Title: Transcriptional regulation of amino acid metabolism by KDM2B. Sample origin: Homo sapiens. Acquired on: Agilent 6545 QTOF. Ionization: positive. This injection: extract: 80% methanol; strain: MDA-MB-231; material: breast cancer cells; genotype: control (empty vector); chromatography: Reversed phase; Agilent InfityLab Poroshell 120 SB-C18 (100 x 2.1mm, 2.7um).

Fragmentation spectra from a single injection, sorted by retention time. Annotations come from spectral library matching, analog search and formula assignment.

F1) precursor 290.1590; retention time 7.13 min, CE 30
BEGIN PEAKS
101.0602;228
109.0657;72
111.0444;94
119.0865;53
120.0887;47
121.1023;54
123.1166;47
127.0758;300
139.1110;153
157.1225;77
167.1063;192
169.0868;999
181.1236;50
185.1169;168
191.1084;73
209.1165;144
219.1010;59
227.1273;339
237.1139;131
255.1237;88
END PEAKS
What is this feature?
Ion C13H24NO6+, likely [M+NH4]+ of C13H20O6; structure open. (p = 0.92).
Fragment ions: 255.1237 C13H19O5+ (H2O + NH3 lost); 237.1139 C13H17O4+ (2 H2O + NH3 lost); 185.1169 C10H17O3+; 181.1236 C11H17O2+; 169.0868 C9H13O3+; 167.1063 C10H15O2+; 157.1225 C9H17O2+; 127.0758 C7H11O2+; 123.1166 C9H15+; 121.1023 C9H13+; 119.0865 C9H11+; 111.0444 C6H7O2+; 109.0657 C7H9O+; 101.0602 C5H9O2+
Possible structures for C13H20O6 [M+NH4]+ (probability): 5% 6,8-dioxotridecanedioic acid, O=C(O)CCCCC(=O)CC(=O)CCCCC(=O)O; 3% CCC1CC(=O)OC(C)CC(=O)OC(C)CC(=O)O1; 3% CC(C)(CC(=O)CC(=O)CC(C)(C)C(=O)O)C(=O)O (in silico); 89% none of these

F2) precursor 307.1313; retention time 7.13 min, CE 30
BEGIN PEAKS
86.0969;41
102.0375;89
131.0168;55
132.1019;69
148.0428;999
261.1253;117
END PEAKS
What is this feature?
Ion C12H23N2O5S+, likely [M+H]+ of C12H22N2O5S; structure open. Class: Carboxylic acids and derivatives. (p = 1.00).
Fragment ions: 148.0428 C5H10NO2S+; 132.1019 C6H14NO2+; 131.0168 C5H7O2S+; 102.0375 C4H8NS+; 86.0969 C5H12N+

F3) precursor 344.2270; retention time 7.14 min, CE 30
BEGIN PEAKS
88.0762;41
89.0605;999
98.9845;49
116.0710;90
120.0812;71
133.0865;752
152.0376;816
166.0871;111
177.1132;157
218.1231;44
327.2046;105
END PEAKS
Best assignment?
C14H30O8, seen as [M+NH4]+; assigned to heptaethylene glycol, OCCOCCOCCOCCOCCOCCOCCO. Class: Organooxygen compounds. (p = 0.90).
Fragment ions: 177.1132 C8H17O4+ from *CCOCCOCCOCCO; 166.0871 C9H12NO2+; 133.0865 C6H13O3+ from *CCOCCOCCO; 89.0605 C4H9O2+ from *CCOCCO
Possible structures for C14H30O8 [M+NH4]+ (probability): 90% heptaethylene glycol, OCCOCCOCCOCCOCCOCCOCCO; 10% none of these

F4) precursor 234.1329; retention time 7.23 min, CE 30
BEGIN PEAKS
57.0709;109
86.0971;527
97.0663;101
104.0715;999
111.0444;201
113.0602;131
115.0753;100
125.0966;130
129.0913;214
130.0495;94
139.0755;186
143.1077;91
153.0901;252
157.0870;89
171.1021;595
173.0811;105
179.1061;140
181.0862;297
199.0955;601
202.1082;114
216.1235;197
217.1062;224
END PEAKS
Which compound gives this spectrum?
Composition C10H20NO5+; not identified further. (p = 1.00).
Fragment ions: 216.1235 C10H18NO4+ (H2O lost); 202.1082 C9H16NO4+ (CH4O lost); 181.0862 C10H13O3+ (2 H2O + NH3 lost); 173.0811 C8H13O4+ (C2H7NO lost); 171.1021 C9H15O3+ (CH5NO2 lost); 157.0870 C8H13O3+ (C2H7NO2 lost); 143.1077 C8H15O2+ (C2H5NO3 lost); 139.0755 C8H11O2+ (C2H9NO3 lost); 129.0913 C7H13O2+; 125.0966 C8H13O+; 115.0753 C6H11O2+; 113.0602 C6H9O2+; 111.0444 C6H7O2+; 57.0709 C4H9+

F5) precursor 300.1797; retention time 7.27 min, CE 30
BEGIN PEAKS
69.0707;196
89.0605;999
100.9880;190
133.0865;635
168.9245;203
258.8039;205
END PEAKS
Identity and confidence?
Composition C15H26NO5+; not identified further. (p = 0.94).
Fragment ions: 133.0865 C6H13O3+; 100.9880 C3HO4+; 89.0605 C4H9O2+; 69.0707 C5H9+

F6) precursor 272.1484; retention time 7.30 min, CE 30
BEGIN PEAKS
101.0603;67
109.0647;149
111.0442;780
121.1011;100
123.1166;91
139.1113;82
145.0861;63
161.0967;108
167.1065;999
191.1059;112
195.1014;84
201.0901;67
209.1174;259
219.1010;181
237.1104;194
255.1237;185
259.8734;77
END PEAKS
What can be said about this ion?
Ion C13H22NO5+, likely [M+NH4]+ of C13H18O5; structure open. (p = 0.96).
Fragment ions: 255.1237 C13H19O5+ (NH3 lost); 209.1174 C12H17O3+ (CH5NO2 lost); 195.1014 C11H15O3+ (C2H7NO2 lost); 167.1065 C10H15O2+; 161.0967 C11H13O+; 145.0861 C7H13O3+; 139.1113 C9H15O+; 123.1166 C9H15+; 121.1011 C9H13+; 111.0442 C6H7O2+; 109.0647 C7H9O+; 101.0603 C5H9O2+

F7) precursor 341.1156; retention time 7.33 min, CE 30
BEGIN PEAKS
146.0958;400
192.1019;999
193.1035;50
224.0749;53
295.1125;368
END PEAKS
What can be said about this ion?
Ion C15H21N2O5S+, likely [M+H]+ of C15H20N2O5S; structure open. Class: Carboxylic acids and derivatives. (p = 1.00).
Fragment ions: 295.1125 C14H19N2O3S+ (CH2O2 lost); 224.0749 C11H14NO2S+; 192.1019 C11H14NO2+
Possible structures for C15H20N2O5S [M+H]+ (probability): 15% CC(NC(Cc1ccccc1)C(=O)O)C(=O)NC(CS)C(=O)O (in silico); 4% CC(NC(Cc1ccccc1)C(=O)NC(CS)C(=O)O)C(=O)O (in silico); 81% none of these

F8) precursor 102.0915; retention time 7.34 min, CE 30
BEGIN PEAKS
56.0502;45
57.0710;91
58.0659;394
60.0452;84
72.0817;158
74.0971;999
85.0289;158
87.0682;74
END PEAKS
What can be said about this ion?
Composition C5H12NO+; not identified further. (p = 0.93).
Fragment ions: 74.0971 C4H12N+ (CO lost); 72.0817 C4H10N+ (CH2O lost); 60.0452 C2H6NO+ (C3H6 lost); 58.0659 C3H8N+ (C2H4O lost); 57.0710 C4H9+ (CH3NO lost); 56.0502 C3H6N+ (C2H6O lost)

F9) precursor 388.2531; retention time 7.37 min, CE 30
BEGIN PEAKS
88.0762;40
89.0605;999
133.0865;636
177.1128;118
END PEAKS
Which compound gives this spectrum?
C16H34O9, seen as [M+NH4]+; assigned to Octaethylene glycol, OCCOCCOCCOCCOCCOCCOCCOCCO. Class: Organooxygen compounds. (p = 0.91).
Fragment ions: 177.1128 C8H17O4+ from *CCOCCOCCOCCO; 133.0865 C6H13O3+ from *CCOCCOCCO; 89.0605 C4H9O2+ from *CCOCCO
Possible structures for C16H34O9 [M+NH4]+ (probability): 91% Octaethylene glycol, OCCOCCOCCOCCOCCOCCOCCOCCO; 9% none of these

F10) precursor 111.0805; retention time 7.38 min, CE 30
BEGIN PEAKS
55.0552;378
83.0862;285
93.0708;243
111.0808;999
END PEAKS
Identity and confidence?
Composition C7H11O+; not identified further. (p = 0.98).
Fragment ions: 111.0808 C7H11O+ precursor; 93.0708 C7H9+ (H2O lost); 83.0862 C6H11+ (CO lost); 55.0552 C4H7+ (C3H4O lost)

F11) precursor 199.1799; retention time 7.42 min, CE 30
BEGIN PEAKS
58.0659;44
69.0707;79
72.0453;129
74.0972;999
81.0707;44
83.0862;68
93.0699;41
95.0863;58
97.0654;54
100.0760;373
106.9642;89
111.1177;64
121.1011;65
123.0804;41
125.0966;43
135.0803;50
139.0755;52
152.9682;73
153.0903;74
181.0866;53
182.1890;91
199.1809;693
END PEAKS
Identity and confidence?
Ion C11H23N2O+, likely [M+H]+ of C11H22N2O; structure open. Class: Organic carbonic acids and derivatives. (p = 0.93).
Fragment ions: 199.1809 C11H23N2O+ precursor; 125.0966 C8H13O+ (C3H10N2 lost); 121.1011 C9H13+ (C2H10N2O lost); 111.1177 C8H15+ (C3H8N2O lost); 100.0760 C5H10NO+ (C6H13N lost); 97.0654 C6H9O+; 95.0863 C7H11+; 93.0699 C7H9+; 83.0862 C6H11+; 81.0707 C6H9+; 74.0972 C4H12N+; 72.0453 C3H6NO+; 69.0707 C5H9+; 58.0659 C3H8N+
Possible structures for C11H22N2O [M+H]+ (probability): 16% 3-cyclohexyl-1,1-diethylurea, CCN(CC)C(=O)NC1CCCCC1; 84% none of these

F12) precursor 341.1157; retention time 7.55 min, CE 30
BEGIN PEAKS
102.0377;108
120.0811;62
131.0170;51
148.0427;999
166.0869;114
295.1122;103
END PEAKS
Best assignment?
Ion C15H21N2O5S+, likely [M+H]+ of C15H20N2O5S; structure open. Class: Carboxylic acids and derivatives. (p = 1.00).
Fragment ions: 295.1122 C14H19N2O3S+ (CH2O2 lost); 166.0869 C9H12NO2+; 148.0427 C5H10NO2S+; 131.0170 C5H7O2S+; 120.0811 C8H10N+; 102.0377 C4H8NS+
Possible structures for C15H20N2O5S [M+H]+ (probability): 7% CC(NC(CS)C(=O)O)C(=O)NC(Cc1ccccc1)C(=O)O (in silico); 6% CC(NC(CS)C(=O)NC(Cc1ccccc1)C(=O)O)C(=O)O (in silico); 87% none of these

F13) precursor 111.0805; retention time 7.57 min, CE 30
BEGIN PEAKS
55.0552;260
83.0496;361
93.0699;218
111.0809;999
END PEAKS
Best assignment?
Composition C7H11O+; not identified further. (p = 0.97).
Fragment ions: 111.0809 C7H11O+ precursor; 93.0699 C7H9+ (H2O lost); 83.0496 C5H7O+ (C2H4 lost); 55.0552 C4H7+ (C3H4O lost)

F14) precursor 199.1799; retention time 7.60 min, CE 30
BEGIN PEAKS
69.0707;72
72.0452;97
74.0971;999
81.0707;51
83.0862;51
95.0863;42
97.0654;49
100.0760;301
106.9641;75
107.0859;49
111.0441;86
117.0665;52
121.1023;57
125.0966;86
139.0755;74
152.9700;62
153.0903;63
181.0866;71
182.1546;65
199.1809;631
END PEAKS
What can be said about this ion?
Ion C11H23N2O+, likely [M+H]+ of C11H22N2O; structure open. Class: Organic carbonic acids and derivatives. (p = 0.92).
Fragment ions: 199.1809 C11H23N2O+ precursor; 182.1546 C11H20NO+ (NH3 lost); 125.0966 C8H13O+ (C3H10N2 lost); 121.1023 C9H13+ (C2H10N2O lost); 107.0859 C8H11+ (C3H12N2O lost); 100.0760 C5H10NO+ (C6H13N lost); 97.0654 C6H9O+; 95.0863 C7H11+; 83.0862 C6H11+; 81.0707 C6H9+; 74.0971 C4H12N+; 72.0452 C3H6NO+; 69.0707 C5H9+
Possible structures for C11H22N2O [M+H]+ (probability): 16% 3-cyclohexyl-1,1-diethylurea, CCN(CC)C(=O)NC1CCCCC1; 84% none of these

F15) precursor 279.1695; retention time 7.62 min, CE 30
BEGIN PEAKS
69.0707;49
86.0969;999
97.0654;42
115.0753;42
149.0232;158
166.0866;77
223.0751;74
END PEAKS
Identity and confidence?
Ion C15H23N2O3+, likely [M+H]+ of C15H22N2O3; structure open. Class: Carboxylic acids and derivatives. (p = 0.98).
Fragment ions: 166.0866 C9H12NO2+; 149.0232 C8H5O3+; 115.0753 C6H11O2+; 97.0654 C6H9O+; 86.0969 C5H12N+; 69.0707 C5H9+
Possible structures for C15H22N2O3 [M+H]+ (probability): 17% H-Ile-Phe, CCC(C)C(N)C(=O)NC(Cc1ccccc1)C(=O)O; 6% H-Leu-Phe-OH, CC(C)CC(N)C(=O)NC(Cc1ccccc1)C(=O)O; 77% none of these

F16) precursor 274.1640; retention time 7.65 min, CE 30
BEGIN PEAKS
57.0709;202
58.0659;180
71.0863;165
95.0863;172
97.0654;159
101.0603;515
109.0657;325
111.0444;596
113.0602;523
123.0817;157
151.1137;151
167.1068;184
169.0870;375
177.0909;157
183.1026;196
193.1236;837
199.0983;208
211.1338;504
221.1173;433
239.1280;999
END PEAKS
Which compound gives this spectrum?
Ion C13H24NO5+, likely [M+NH4]+ of C13H20O5; structure open. (p = 0.94).
Fragment ions: 239.1280 C13H19O4+ (H2O + NH3 lost); 221.1173 C13H17O3+ (2 H2O + NH3 lost); 211.1338 C12H19O3+ (CH5NO2 lost); 193.1236 C12H17O2+ (CH7NO3 lost); 183.1026 C10H15O3+ (C3H9NO2 lost); 177.0909 C11H13O2+ (C2H11NO3 lost); 169.0870 C9H13O3+; 167.1068 C10H15O2+; 123.0817 C8H11O+; 113.0602 C6H9O2+; 111.0444 C6H7O2+; 109.0657 C7H9O+; 101.0603 C5H9O2+; 97.0654 C6H9O+; 95.0863 C7H11+; 71.0863 C5H11+; 57.0709 C4H9+

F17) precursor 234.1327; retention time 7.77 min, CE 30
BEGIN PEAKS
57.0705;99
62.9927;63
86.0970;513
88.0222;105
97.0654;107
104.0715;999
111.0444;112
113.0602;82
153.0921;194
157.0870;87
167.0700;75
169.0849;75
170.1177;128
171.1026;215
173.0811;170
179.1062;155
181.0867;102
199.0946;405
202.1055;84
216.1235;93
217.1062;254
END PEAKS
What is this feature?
Composition C10H20NO5+; not identified further. (p = 1.00).
Fragment ions: 216.1235 C10H18NO4+ (H2O lost); 181.0867 C10H13O3+ (2 H2O + NH3 lost); 173.0811 C8H13O4+ (C2H7NO lost); 171.1026 C9H15O3+ (CH5NO2 lost); 170.1177 C9H16NO2+ (CH2O2 + H2O lost); 167.0700 C9H11O3+ (CH9NO2 lost); 157.0870 C8H13O3+ (C2H7NO2 lost); 153.0921 C9H13O2+ (CH7NO3 lost); 113.0602 C6H9O2+; 111.0444 C6H7O2+; 97.0654 C6H9O+; 57.0705 C4H9+

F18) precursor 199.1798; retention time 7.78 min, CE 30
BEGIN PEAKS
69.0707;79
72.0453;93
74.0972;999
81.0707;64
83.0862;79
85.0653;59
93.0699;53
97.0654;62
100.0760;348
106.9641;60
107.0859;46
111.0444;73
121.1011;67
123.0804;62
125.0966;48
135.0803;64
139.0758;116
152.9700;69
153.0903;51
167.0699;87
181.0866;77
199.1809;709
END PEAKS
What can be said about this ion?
Ion C11H23N2O+, likely [M+H]+ of C11H22N2O; structure open. Class: Organic carbonic acids and derivatives. (p = 0.91).
Fragment ions: 199.1809 C11H23N2O+ precursor; 125.0966 C8H13O+ (C3H10N2 lost); 121.1011 C9H13+ (C2H10N2O lost); 107.0859 C8H11+ (C3H12N2O lost); 100.0760 C5H10NO+ (C6H13N lost); 97.0654 C6H9O+; 93.0699 C7H9+; 85.0653 C5H9O+; 83.0862 C6H11+; 81.0707 C6H9+; 74.0972 C4H12N+; 72.0453 C3H6NO+; 69.0707 C5H9+
Possible structures for C11H22N2O [M+H]+ (probability): 16% 3-cyclohexyl-1,1-diethylurea, CCN(CC)C(=O)NC1CCCCC1; 84% none of these

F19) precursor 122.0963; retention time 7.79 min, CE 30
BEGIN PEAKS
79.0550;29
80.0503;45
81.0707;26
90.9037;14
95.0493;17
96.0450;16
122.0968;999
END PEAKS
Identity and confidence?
Composition C8H12N+; not identified further. (p = 0.99).
Fragment ions: 122.0968 C8H12N+ precursor; 81.0707 C6H9+ (C2H3N lost); 80.0503 C5H6N+ (C3H6 lost); 79.0550 C6H7+ (C2H5N lost)

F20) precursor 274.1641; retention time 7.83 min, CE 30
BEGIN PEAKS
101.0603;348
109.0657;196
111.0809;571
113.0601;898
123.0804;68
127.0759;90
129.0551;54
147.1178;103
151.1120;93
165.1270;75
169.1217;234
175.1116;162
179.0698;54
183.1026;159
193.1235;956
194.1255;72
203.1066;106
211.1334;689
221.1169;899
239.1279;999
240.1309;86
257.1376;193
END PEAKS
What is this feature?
Ion C13H24NO5+, likely [M+NH4]+ of C13H20O5; structure open. (p = 0.97).
Fragment ions: 239.1279 C13H19O4+ (H2O + NH3 lost); 211.1334 C12H19O3+ (CH5NO2 lost); 203.1066 C13H15O2+ (H9NO3 lost); 193.1235 C12H17O2+ (CH7NO3 lost); 183.1026 C10H15O3+ (C3H9NO2 lost); 175.1116 C12H15O+ (CH9NO4 lost); 165.1270 C11H17O+; 151.1120 C10H15O+; 147.1178 C11H15+; 129.0551 C6H9O3+; 127.0759 C7H11O2+; 123.0804 C8H11O+; 113.0601 C6H9O2+; 111.0809 C7H11O+; 109.0657 C7H9O+; 101.0603 C5H9O2+
Possible structures for C13H20O5 [M+NH4]+ (probability): 37% CC1CC(C)(C2OC(=O)C(C)C(O)C2C)OC1=O; 8% CC(=O)C1(C)CC2(O)CC(C)(C(C)=O)OC2(C)O1; 55% none of these

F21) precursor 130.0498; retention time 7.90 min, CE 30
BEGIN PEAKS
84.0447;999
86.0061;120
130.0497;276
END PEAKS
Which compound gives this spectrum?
Composition C5H8NO3+; not identified further. Class: Carboxylic acids and derivatives. May be an in-source fragment. (p = 0.99).
Fragment ions: 130.0497 C5H8NO3+ precursor; 84.0447 C4H6NO+ (CH2O2 lost)

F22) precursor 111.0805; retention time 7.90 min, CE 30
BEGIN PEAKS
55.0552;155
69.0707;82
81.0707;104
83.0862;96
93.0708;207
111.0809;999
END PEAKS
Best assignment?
Composition C7H11O+; not identified further. (p = 0.94).
Fragment ions: 111.0809 C7H11O+ precursor; 93.0708 C7H9+ (H2O lost); 83.0862 C6H11+ (CO lost); 81.0707 C6H9+ (CH2O lost); 69.0707 C5H9+ (C2H2O lost); 55.0552 C4H7+ (C3H4O lost)
Possible structures for C7H10O [M+H]+ (probability): 4% 4-methylidenehex-5-enal, C=CC(=C)CCC=O; 4% 2-methyl-3-methylidenecyclopentan-1-one, C=C1CCC(=O)C1C; 3% 2,3,4-trimethylcyclobut-2-en-1-one, CC1=C(C)C(C)C1=O; 89% none of these

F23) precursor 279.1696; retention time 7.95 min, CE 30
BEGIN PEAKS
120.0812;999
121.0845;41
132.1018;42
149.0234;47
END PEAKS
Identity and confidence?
[M+H]+ of H-Phe-Leu-OH (C15H22N2O3); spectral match. c1(CC(N)C(=O)NC(CC(C)C)C(=O)O)ccccc1 Could also be Phenylalanylisoleucine (CCC(C)C(NC(=O)C(N)Cc1ccccc1)C(=O)O). Class: Organic acids and derivatives / Carboxylic acids and derivatives.
Fragment ions: 132.1018 C6H14NO2+; 120.0812 C8H10N+

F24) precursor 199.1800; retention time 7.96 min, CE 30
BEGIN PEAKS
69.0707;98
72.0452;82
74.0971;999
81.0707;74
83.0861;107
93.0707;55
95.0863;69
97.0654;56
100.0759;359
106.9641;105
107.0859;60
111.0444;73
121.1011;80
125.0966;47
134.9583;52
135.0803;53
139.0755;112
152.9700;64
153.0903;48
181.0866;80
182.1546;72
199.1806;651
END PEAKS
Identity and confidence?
Ion C11H23N2O+, likely [M+H]+ of C11H22N2O; structure open. Class: Organic carbonic acids and derivatives. (p = 0.91).
Fragment ions: 199.1806 C11H23N2O+ precursor; 182.1546 C11H20NO+ (NH3 lost); 125.0966 C8H13O+ (C3H10N2 lost); 121.1011 C9H13+ (C2H10N2O lost); 107.0859 C8H11+ (C3H12N2O lost); 100.0759 C5H10NO+ (C6H13N lost); 97.0654 C6H9O+; 95.0863 C7H11+; 93.0707 C7H9+; 83.0861 C6H11+; 81.0707 C6H9+; 74.0971 C4H12N+; 72.0452 C3H6NO+; 69.0707 C5H9+
Possible structures for C11H22N2O [M+H]+ (probability): 42% 3-cyclohexyl-1,1-diethylurea, CCN(CC)C(=O)NC1CCCCC1; 6% 3-(cyclopentylmethyl)-1,1-diethylurea, CCN(CC)C(=O)NCC1CCCC1; 52% none of these

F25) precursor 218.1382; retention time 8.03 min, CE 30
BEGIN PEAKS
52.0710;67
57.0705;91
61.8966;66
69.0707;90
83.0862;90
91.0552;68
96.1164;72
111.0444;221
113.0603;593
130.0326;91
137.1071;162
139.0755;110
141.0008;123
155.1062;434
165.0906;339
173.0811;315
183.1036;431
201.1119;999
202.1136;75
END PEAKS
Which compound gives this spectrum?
Ion C10H20NO4+, likely [M+NH4]+ of C10H16O4; structure open. (p = 0.96).
Fragment ions: 201.1119 C10H17O4+ (NH3 lost); 173.0811 C8H13O4+ (C2H7N lost); 165.0906 C10H13O2+ (2 H2O + NH3 lost); 155.1062 C9H15O2+ (CH5NO2 lost); 139.0755 C8H11O2+ (C2H9NO2 lost); 113.0603 C6H9O2+; 111.0444 C6H7O2+; 91.0552 C7H7+; 83.0862 C6H11+; 69.0707 C5H9+; 57.0705 C4H9+
Possible structures for C10H16O4 [M+NH4]+ (probability): 36% Camphoric acid, CC1(C(=O)O)CCC(C(=O)O)C1(C)C; 5% 5,7-dioxodecanoic acid, CCCC(=O)CC(=O)CCCC(=O)O; 3% 2-[1-(carboxymethyl)cyclohexyl]acetic acid, O=C(O)CC1(CC(=O)O)CCCCC1; 56% none of these
